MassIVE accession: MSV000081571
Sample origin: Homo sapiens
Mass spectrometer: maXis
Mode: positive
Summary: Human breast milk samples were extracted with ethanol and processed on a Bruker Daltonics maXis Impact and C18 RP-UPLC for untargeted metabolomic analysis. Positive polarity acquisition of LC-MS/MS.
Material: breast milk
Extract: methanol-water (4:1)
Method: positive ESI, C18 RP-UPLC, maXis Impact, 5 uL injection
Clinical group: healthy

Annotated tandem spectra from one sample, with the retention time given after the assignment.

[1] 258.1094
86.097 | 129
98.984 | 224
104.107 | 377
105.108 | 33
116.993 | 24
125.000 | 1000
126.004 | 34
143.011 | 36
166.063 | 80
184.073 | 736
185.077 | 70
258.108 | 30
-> Level 2: Glycero-3-phosphocholine | C8H20NO6P | [M+H]+ | C[N+](C)(C)CCOP(=O)([O-])OCC(O)CO. Compound class: Glycerophospholipids. tR 0.3 min.
Peaks: 86.097 C5H12N+; 98.984 H4O4P+; 104.107 C5H14NO+ choline; 125.000 C2H6O4P+; 166.063 C5H13NO3P+ (loss of C3H8O3); 184.073 C5H15NO4P+ phosphocholine head group; 258.108 C8H21NO6P+ (precursor)

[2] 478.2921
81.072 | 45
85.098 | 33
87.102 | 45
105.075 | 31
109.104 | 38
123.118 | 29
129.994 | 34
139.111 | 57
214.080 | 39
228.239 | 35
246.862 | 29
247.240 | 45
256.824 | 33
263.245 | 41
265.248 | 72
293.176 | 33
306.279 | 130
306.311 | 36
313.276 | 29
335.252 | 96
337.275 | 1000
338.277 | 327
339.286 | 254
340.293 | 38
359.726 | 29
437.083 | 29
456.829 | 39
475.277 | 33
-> Level 3: LPE 18:2 | C23H44NO7P | [M+H]+. The chain is known only by its carbons and double bonds. tR 12.1 min.
Peaks: 139.111 C9H15O+; 306.279 C20H36NO+; 337.275 C21H37O3+

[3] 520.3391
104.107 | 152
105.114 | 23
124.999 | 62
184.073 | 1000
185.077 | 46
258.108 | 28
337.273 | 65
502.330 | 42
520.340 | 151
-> lysophosphatidylcholine; LPC 18:2; C26H50NO7P; [M+H]+. tR 6.3 min.
Peaks: 104.107 C5H14NO+; 124.999 C2H6O4P+; 184.073 C5H15NO4P+; 337.273 C21H37O3+; 502.330 C26H49NO6P+ (loss of H2O); 520.340 C26H51NO7P+ (precursor)

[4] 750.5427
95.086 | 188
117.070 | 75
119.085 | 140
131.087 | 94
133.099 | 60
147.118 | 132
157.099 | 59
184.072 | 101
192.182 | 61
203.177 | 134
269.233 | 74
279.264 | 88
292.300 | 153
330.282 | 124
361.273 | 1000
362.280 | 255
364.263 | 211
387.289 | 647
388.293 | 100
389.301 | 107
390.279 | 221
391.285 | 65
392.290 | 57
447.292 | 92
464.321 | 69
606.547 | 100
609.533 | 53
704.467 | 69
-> The ion is C43H77NO7P+. Likely class: Glycerophospholipids. tR 9.4 min.
Peaks: 95.086 C7H11+; 117.070 C9H9+; 119.085 C9H11+; 184.072 C5H15NO4P+; 292.300 C20H38N+; 361.273 C23H37O3+; 362.280 C19H41NO3P+; 364.263 C25H34NO+; 387.289 C25H39O3+; 390.279 C27H36NO+; 392.290 C20H43NO4P+; 606.547 C38H72NO4+; 609.533 C38H74O3P+

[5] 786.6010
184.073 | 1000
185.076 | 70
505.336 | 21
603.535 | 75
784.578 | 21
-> Level 3: PC 36:2 | C44H84NO8P | [M+H]+. tR 9.6 min.
Peaks: 184.073 C5H15NO4P+; 603.535 C39H71O4+

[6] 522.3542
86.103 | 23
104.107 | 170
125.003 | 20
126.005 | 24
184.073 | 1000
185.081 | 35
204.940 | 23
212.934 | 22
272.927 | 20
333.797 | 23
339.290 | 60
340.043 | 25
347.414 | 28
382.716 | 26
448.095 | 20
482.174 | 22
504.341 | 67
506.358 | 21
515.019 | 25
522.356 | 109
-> Level 3: LPC 18:1 | C26H52NO7P | [M+H]+. tR 6.7 min.
Peaks: 104.107 C5H14NO+; 184.073 C5H15NO4P+; 339.290 C21H39O3+; 522.356 C26H53NO7P+ (precursor)

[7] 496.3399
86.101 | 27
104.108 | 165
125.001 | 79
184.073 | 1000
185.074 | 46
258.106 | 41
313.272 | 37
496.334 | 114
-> Level 3: LPC 16:0 | C24H50NO7P | [M+H]+. tR 6.5 min.
Peaks: 184.073 C5H15NO4P+; 496.334 C24H51NO7P+ (precursor)

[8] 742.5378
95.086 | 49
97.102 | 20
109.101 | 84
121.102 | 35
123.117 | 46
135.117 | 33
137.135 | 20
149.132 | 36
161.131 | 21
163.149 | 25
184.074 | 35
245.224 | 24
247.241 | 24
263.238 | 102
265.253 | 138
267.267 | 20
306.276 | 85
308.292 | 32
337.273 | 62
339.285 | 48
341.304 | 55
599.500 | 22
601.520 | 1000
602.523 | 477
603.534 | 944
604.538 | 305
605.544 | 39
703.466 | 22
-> phosphatidylethanolamine; PE 36:3; C41H76NO8P; [M+H]+. Sum composition; the individual chains are not resolved. tR 9.3 min.
Peaks: 95.086 C7H11+; 109.101 C8H13+; 123.117 C9H15+; 263.238 C18H31O+; 265.253 C18H33O+; 337.273 C21H37O3+; 341.304 C21H41O3+; 601.520 C39H69O4+; 603.534 C39H71O4+

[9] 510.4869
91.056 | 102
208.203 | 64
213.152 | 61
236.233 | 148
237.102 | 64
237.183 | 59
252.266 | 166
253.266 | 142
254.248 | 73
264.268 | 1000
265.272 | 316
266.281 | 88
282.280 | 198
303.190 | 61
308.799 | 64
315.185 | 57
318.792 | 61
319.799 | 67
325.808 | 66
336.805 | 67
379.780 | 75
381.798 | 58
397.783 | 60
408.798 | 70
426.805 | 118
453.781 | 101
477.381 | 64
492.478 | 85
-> [M+H]+ of Cer 18:1;O2/14:0, C32H63NO3 (rule-based lipid annotation). tR 10.2 min.
Peaks: 254.248 C16H32NO+; 264.268 C18H34N+; 282.280 C18H36NO+; 492.478 C32H62NO2+ (loss of H2O)

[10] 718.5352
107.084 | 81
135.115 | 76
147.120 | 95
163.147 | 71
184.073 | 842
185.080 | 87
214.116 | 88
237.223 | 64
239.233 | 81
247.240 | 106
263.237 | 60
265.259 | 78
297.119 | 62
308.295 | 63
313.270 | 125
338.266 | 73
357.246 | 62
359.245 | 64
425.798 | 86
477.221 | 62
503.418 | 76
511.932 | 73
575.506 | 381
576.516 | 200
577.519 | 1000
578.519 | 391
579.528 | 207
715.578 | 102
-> The ion is C39H77NO8P+. Likely class: Glycerophospholipids. tR 9.0 min.
Peaks: 107.084 C8H11+; 163.147 C12H19+; 184.073 C5H15NO4P+; 185.080 C9H13O4+; 247.240 C18H31+; 263.237 C18H31O+; 308.295 C20H38NO+; 577.519 C37H69O4+

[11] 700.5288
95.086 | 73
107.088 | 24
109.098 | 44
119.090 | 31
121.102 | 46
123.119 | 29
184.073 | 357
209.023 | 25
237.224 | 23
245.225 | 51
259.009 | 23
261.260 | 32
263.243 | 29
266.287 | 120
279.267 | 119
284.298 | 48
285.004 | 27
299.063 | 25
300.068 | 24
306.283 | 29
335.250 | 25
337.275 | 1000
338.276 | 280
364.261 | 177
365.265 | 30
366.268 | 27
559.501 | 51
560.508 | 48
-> Likely formula C39H74NO7P ([M+H]+, ion C39H75NO7P+). Likely class: Glycerophospholipids. tR 9.8 min.
Peaks: 95.086 C7H11+; 184.073 C5H15NO4P+; 245.225 C18H29+; 279.267 C19H35O+

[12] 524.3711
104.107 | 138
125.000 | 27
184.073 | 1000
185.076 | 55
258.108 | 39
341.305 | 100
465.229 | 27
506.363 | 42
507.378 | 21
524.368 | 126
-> lysophosphatidylcholine; LPC 18:0; C26H54NO7P; [M+H]+. tR 7.2 min.
Peaks: 104.107 C5H14NO+; 184.073 C5H15NO4P+; 341.305 C21H41O3+; 524.368 C26H55NO7P+ (precursor)

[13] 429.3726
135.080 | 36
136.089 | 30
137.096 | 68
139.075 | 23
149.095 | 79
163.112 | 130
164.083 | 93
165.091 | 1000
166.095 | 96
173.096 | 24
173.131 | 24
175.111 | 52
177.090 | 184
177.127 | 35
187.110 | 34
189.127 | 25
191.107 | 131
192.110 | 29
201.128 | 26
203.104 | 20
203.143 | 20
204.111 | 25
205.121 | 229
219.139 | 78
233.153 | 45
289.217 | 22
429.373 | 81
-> Likely formula C29H48O2 ([M+H]+, ion C29H49O2+). Likely class: Prenol lipids. tR 10.5 min.
Peaks: 137.096 C9H13O+; 149.095 C10H13O+; 163.112 C11H15O+; 165.091 C10H13O2+; 175.111 C12H15O+; 177.090 C11H13O2+; 191.107 C12H15O2+; 205.121 C13H17O2+; 233.153 C15H21O2+; 429.373 C29H49O2+ (precursor)
Candidates for C29H48O2 [M+H]+, with the chance of each: C=C(C)CCCC(C)CCCC(C)CCCC1(C)CCc2c(C)c(O)c(C)c(C)c2O1, p=30%; C=C(C)C(CCC(C)CCCC(C)C)CCC1(C)CCc2c(C)c(O)c(C)c(C)c2O1, p=3%; none of these, p=67%

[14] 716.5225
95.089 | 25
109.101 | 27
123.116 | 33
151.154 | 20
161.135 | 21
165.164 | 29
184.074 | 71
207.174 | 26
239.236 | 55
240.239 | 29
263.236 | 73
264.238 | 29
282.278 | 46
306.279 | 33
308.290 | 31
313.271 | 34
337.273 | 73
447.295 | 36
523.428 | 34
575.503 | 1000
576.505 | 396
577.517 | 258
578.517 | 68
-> The ion is C39H75NO8P+. Likely class: Glycerophospholipids. tR 9.2 min.
Peaks: 184.074 C12H10NO+; 239.236 C16H31O+; 263.236 C18H31O+; 282.278 C18H36NO+; 337.273 C21H37O3+; 575.503 C37H67O4+; 577.517 C37H69O4+

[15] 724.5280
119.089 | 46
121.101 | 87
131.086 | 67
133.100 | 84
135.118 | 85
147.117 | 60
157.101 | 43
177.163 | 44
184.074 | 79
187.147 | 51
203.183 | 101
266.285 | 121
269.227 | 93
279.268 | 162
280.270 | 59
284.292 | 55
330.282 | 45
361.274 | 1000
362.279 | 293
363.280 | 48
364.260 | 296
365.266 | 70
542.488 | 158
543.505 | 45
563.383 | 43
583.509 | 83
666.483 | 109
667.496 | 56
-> The ion is C41H75NO7P+. Likely class: Glycerophospholipids. tR 9.2 min.
Peaks: 121.101 C9H13+; 131.086 C10H11+; 133.100 C10H13+; 147.117 C11H15+; 157.101 C12H13+; 177.163 C13H21+; 184.074 C5H15NO4P+; 187.147 C14H19+; 266.285 C18H36N+; 269.227 C20H29+; 279.268 C19H35O+; 361.274 C23H37O3+; 364.260 C18H39NO4P+; 563.383 C33H56O5P+; 583.509 C39H67O3+; 666.483 C38H69NO6P+ (loss of C3H6O)

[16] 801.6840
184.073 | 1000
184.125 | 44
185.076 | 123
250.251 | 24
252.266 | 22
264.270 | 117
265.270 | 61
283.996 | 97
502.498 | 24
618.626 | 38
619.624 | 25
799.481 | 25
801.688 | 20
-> Fragments are those of a sphingomyelin. Mass fits SM 41:1;O2, C46H93N2O6P, as [M+H]+. tR 9.1 min.
Peaks: 184.073 C5H15NO4P+; 801.688 C46H94N2O6P+ (precursor)

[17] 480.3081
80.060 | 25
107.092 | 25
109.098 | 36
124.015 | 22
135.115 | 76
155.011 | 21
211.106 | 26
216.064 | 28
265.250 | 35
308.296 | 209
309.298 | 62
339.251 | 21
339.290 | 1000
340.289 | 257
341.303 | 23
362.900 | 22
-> LPE 18:1, C23H46NO7P, [M+H]+; lysophosphatidylethanolamine by its class-specific fragments. The chain is known only by its carbons and double bonds. tR 6.6 min.
Peaks: 308.296 C20H38NO+; 339.290 C21H39O3+
